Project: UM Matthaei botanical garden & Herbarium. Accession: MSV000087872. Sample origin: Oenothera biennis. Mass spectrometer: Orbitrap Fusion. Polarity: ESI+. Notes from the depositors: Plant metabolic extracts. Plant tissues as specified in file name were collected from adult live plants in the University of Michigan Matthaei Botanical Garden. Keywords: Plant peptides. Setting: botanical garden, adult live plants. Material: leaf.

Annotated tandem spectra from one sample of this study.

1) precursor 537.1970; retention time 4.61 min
151.0392 (100, C8H7O3+), 137.0599 (89, C8H9O2+), 357.1335 (74, C20H21O6+), 203.0703 (66, C12H11O3+), 189.0911 (53, C12H13O2+), 327.1232 (41, C19H19O5+), 339.1228 (39), 233.0810 (38, C13H13O4+), 375.1451 (28, C20H23O7+), 221.0811 (26, C12H13O4+), 205.0861 (20, C12H13O3+), 157.0648 (18, C11H9O+), 321.1123 (17), 191.0703 (15, C11H11O3+), 85.0291 (14, C4H5O2+), 307.0962 (13), 81.0341 (12, C5H5O+), 179.0709 (9, C10H11O3+)
Call: Ion C26H33O12+, likely [M+H]+ of C26H32O12; structure open. Likely class: Lignan glycosides. Estimated probability 0.99.
Ranked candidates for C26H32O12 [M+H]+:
  1-Hydroxypinoresinol 1-O-glucoside, COc1cc(C2OCC3(OC4OC(CO)C(O)C(O)C4O)C(c4ccc(O)c(OC)c4)OCC23)ccc1O 0.22
  COc1cc(C2OCC(C(=O)c3ccc(OC4OC(CO)C(O)C(O)C4O)c(OC)c3)C2CO)ccc1O 0.07
  other 0.71

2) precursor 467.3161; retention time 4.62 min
421.3104 (100, C29H41O2+ (CH2O2 lost)), 403.3001 (50, C29H39O+ (CH2O2 + H2O lost)), 467.3158 (44, precursor), 349.2527 (35), 281.1902 (30, C20H25O+), 107.0860 (28, C8H11+), 173.1326 (27, C13H17+), 99.0810 (25, C6H11O+), 449.3061 (23, C30H41O3+ (H2O lost)), 251.1796 (22, C19H23+), 187.1482 (21, C14H19+), 147.1171 (20, C11H15+), 201.1638 (19, C15H21+), 121.1016 (19, C9H13+), 199.1485 (19, C15H19+), 269.1903 (18, C19H25O+), 185.1328 (17, C14H17+), 119.0859 (17, C9H11+)
Call: The ion is C30H43O4+. Estimated probability 1.00.

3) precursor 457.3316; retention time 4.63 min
457.3314 (100, precursor), 385.2739 (77, C25H37O3+ (C4H8O lost)), 421.3102 (72), 147.1169 (55, C11H15+), 317.2109 (49), 107.0860 (47, C8H11+), 173.1327 (45, C13H17+), 439.3215 (41, C29H43O3+ (H2O lost)), 201.1641 (38, C15H21+), 203.1434 (37, C14H19O+), 187.1482 (35, C14H19+), 99.0809 (33, C6H11O+), 281.1902 (33, C20H25O+), 133.1013 (32, C10H13+), 349.2524 (30), 403.3002 (30, C29H39O+ (3 H2O lost)), 119.0858 (30, C9H11+), 199.1482 (30, C15H19+)
Call: The ion is C29H45O4+. Estimated probability 0.99.

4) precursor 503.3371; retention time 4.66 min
187.1484 (100, C14H19+), 201.1640 (47, C15H21+), 205.1590 (29, C14H21O+), 203.1434 (25, C14H19O+), 199.1483 (18, C15H19+), 405.3162 (17, C29H41O+ (CH6O5 lost)), 467.3165 (12, C30H43O4+ (2 H2O lost)), 217.1592 (12, C15H21O+), 173.1327 (12, C13H17+), 185.1328 (11, C14H17+), 145.1015 (10, C11H13+), 421.3108 (9, C29H41O2+ (CH6O4 lost)), 95.0861 (9, C7H11+), 213.1643 (9, C16H21+), 449.3064 (8, C30H41O3+ (3 H2O lost)), 175.1485 (8, C13H19+), 455.3154 (8), 231.1746 (8, C16H23O+)
Call: Ion C30H47O6+, likely [M+H]+ of C30H46O6; structure open. Estimated probability 0.77.

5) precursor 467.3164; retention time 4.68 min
187.1484 (100, C14H19+), 467.3162 (74, precursor), 203.1433 (68, C14H19O+), 205.1589 (62, C14H21O+), 449.3065 (47, C30H41O3+ (H2O lost)), 201.1640 (42, C15H21+), 421.3119 (42, C29H41O2+ (CH2O2 lost)), 217.1590 (39, C15H21O+), 199.1485 (38, C15H19+), 403.3003 (30, C29H39O+ (CH2O2 + H2O lost)), 173.1333 (28, C13H17+), 410.1570 (27), 145.1016 (26, C11H13+), 153.0183 (25, C7H5O4+), 409.1528 (22), 185.1324 (21, C14H17+), 159.1171 (21, C12H15+), 95.0860 (21, C7H11+)
Call: The ion is C30H43O4+. Estimated probability 0.99.

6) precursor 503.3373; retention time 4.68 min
187.1483 (100, C14H19+), 137.0599 (55, C8H9O2+), 201.1641 (49, C15H21+), 175.0755 (34, C11H11O2+), 205.1590 (33, C14H21O+), 203.1432 (29, C14H19O+), 323.1278 (21), 199.1482 (19, C15H19+), 311.1285 (17), 173.1328 (15, C13H17+), 457.3327 (15, C29H45O4+ (CH2O2 lost)), 217.1593 (14, C15H21O+), 291.1021 (14), 503.3384 (14, precursor), 467.3169 (14, C30H43O4+ (2 H2O lost)), 405.3157 (14, C29H41O+ (CH6O5 lost)), 421.3105 (13, C29H41O2+ (CH6O4 lost)), 145.1011 (13, C11H13+)
Call: Best ion formula, uncertain: C30H47O6+. Estimated probability 0.86.

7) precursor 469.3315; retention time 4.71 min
201.1640 (100, C15H21+), 451.3208 (87), 187.1485 (82, C14H19+), 469.3316 (80, precursor), 405.3163 (80, C29H41O+ (CH2O2 + H2O lost)), 423.3264 (68, C29H43O2+ (CH2O2 lost)), 205.1587 (63, C14H21O+), 189.1640 (55, C14H21+), 219.1742 (53, C15H23O+), 173.1329 (47, C13H17+), 119.0857 (47, C9H11+), 175.1485 (45, C13H19+), 159.1170 (43, C12H15+), 213.1637 (39, C16H21+), 199.1484 (38, C15H19+), 133.1013 (38, C10H13+), 121.1015 (36, C9H13+), 185.1327 (36, C14H17+)
Call: The ion is C30H45O4+. Likely class: Prenol lipids. Estimated probability 1.00.

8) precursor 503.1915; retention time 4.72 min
137.0598 (100, C8H9O2+), 175.0755 (57, C11H11O2+), 323.1280 (37, C20H19O4+), 311.1280 (31, C19H19O4+), 291.1016 (19, C19H15O3+), 199.0754 (17, C13H11O2+), 161.0598 (15, C10H9O2+), 85.0290 (15, C4H5O2+), 279.1015 (14), 163.0754 (12, C10H11O2+), 187.0755 (9, C12H11O2+), 251.1068 (8, C17H15O2+), 292.1093 (8), 205.1591 (8, C14H21O+), 263.1070 (6, C18H15O2+), 187.1481 (6, C14H19+), 177.1640 (5, C13H21+), 127.0392 (5, C6H7O3+)
Call: The ion is C26H31O10+. Estimated probability 1.00.
